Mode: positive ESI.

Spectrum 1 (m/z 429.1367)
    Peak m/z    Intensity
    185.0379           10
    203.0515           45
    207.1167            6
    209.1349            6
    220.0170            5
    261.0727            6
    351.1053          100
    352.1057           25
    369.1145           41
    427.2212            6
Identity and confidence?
Ion formula C17H26NaO11+; adduct and structure open. Confidence 0.99. RT 161 s.
Fragment ions: 203.0515 C6H12NaO6+ | 207.1167 C16H15+ | 261.0727 C12H14NaO5+ | 351.1053 C15H20NaO8+ loss of C2H6O3 | 369.1145 C15H22NaO9+ loss of C2H4O2

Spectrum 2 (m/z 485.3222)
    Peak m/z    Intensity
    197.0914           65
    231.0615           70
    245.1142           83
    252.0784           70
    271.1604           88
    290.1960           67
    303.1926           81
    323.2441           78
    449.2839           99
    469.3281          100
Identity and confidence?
Unknown. RT 271 s.

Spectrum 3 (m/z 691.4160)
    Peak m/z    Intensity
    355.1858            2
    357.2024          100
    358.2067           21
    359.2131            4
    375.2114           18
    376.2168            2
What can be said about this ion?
Ion formula C40H60NaO8+; adduct and structure open. Confidence 0.99. RT 326 s.
Fragment ions: 357.2024 C20H30NaO4+ | 375.2114 C29H27+

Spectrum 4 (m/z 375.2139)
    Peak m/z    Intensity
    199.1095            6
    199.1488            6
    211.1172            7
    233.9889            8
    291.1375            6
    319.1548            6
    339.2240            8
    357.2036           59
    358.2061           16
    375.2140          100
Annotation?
Ion C20H32NaO5+, likely [M+Na]+ of C20H32O5; structure open. Confidence 0.90. RT 336 s.
Fragment ions: 199.1095 C12H16NaO+ | 199.1488 C15H19+ | 357.2036 C20H30NaO4+ loss of H2O | 375.2140 C20H32NaO5+ (precursor)
Chance of each structure for C20H32O5 [M+Na]+: Prostaglandin E2, CCCCCC(O)C=CC1C(O)CC(=O)C1CC=CCCCC(=O)O: 0.32 | PGI2, CCCCCC(O)C=CC1C(O)CC2OC(=CCCCC(=O)O)CC21: 0.16 | PGD2 (LMFA03010004), CCCCCC(O)C=CC1C(=O)CC(O)C1CC=CCCCC(=O)O: 0.13 | Prostaglandin H2, CCCCCC(O)C=CC1C2CC(OO2)C1CC=CCCCC(=O)O: 0.04 | something else: 0.35

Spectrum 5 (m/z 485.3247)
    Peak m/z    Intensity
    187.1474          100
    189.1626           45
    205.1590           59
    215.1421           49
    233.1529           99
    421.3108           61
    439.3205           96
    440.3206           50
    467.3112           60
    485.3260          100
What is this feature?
Ion formula C30H45O5+; adduct and structure open. Confidence 0.99. RT 339 s.
Fragment ions: 187.1474 C14H19+ | 205.1590 C14H21O+ | 215.1421 C15H19O+ | 233.1529 C15H21O2+ | 421.3108 C29H41O2+ loss of CH2O2 + H2O | 439.3205 C29H43O3+ loss of CH2O2 | 485.3260 C30H45O5+ (precursor)

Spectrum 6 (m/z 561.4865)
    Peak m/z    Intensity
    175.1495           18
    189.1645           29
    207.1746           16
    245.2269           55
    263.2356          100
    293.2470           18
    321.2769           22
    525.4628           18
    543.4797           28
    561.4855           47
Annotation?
Ion formula C36H65O4+; adduct and structure open. Confidence 1.00. RT 488 s.
Fragment ions: 189.1645 C14H21+ | 207.1746 C14H23O+ | 245.2269 C18H29+ | 263.2356 C18H31O+ | 293.2470 C19H33O2+ | 321.2769 C21H37O2+ | 561.4855 C36H65O4+ (precursor)

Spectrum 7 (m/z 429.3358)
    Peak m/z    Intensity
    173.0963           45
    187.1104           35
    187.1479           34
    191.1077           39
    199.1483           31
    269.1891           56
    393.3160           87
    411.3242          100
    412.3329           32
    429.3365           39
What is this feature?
Ion formula C28H45O3+; adduct and structure open. Confidence 1.00. RT 536 s.
Fragment ions: 173.0963 C12H13O+ | 187.1479 C14H19+ | 199.1483 C15H19+ | 269.1891 C19H25O+ | 393.3160 C28H41O+ loss of 2 H2O | 411.3242 C28H43O2+ loss of H2O | 412.3329 C28H44O2+• | 429.3365 C28H45O3+ (precursor)

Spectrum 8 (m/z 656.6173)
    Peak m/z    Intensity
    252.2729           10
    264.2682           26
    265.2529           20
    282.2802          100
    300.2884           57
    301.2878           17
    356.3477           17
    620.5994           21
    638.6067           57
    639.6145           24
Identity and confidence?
Ion C40H82NO5+, likely [M+H]+ of C40H81NO5; structure open. Confidence 0.91. RT 584 s.
Fragment ions: 264.2682 C18H34N+ | 265.2529 C18H33O+ | 282.2802 C18H36NO+ | 300.2884 C18H38NO2+ | 301.2878 C22H37+ | 620.5994 C40H78NO3+ loss of 2 H2O | 638.6067 C40H80NO4+ loss of H2O

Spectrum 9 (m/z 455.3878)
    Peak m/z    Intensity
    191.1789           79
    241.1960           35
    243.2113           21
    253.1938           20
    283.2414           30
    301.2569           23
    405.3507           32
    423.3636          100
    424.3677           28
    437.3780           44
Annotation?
Ion formula C31H51O2+; adduct and structure open. Confidence 0.99. RT 613 s.
Fragment ions: 191.1789 C14H23+ | 243.2113 C18H27+ | 253.1938 C19H25+ | 283.2414 C21H31+ | 405.3507 C30H45+ loss of CH6O2 | 423.3636 C30H47O+ loss of CH4O | 437.3780 C31H49O+ loss of H2O
Chance of each structure for C31H50O2 [M+H]+: COC1CCC2(C)C3CCC4C(=CCC5C(C)(C)C(=O)CCC45C)CC3(C)CCC2C1(C)C: 0.37 | something else: 0.63

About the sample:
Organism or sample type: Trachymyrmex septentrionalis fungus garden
MS platform: maXis
Method: C18 reversed phase, ESI, maXis Q-TOF
Extract: dichloromethane/methanol
Material: fungus garden
Title: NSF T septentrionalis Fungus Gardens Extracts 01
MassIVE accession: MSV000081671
